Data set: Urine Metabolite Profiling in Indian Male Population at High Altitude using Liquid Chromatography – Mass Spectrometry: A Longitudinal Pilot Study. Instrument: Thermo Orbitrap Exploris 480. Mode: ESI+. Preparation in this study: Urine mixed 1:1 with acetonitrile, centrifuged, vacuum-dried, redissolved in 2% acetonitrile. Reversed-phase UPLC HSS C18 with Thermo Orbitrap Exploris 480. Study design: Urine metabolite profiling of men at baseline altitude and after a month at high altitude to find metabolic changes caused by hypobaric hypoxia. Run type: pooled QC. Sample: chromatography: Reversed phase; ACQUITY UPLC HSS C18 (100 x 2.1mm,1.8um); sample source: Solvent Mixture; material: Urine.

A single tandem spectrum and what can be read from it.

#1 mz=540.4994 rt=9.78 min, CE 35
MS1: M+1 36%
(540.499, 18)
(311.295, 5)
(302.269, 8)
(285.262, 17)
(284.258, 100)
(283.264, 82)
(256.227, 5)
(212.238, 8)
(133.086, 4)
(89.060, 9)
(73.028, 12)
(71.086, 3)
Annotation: The ion is C33H66NO4+. Confidence 0.95.
Peak assignments: 540.499: C33H66NO4+ (precursor); 311.295: C20H39O2+; 302.269: C17H36NO3+; 284.258: C17H34NO2+; 283.264: C18H35O2+; 256.227: C15H30NO2+; 212.238: C14H30N+; 73.028: C3H5O2+
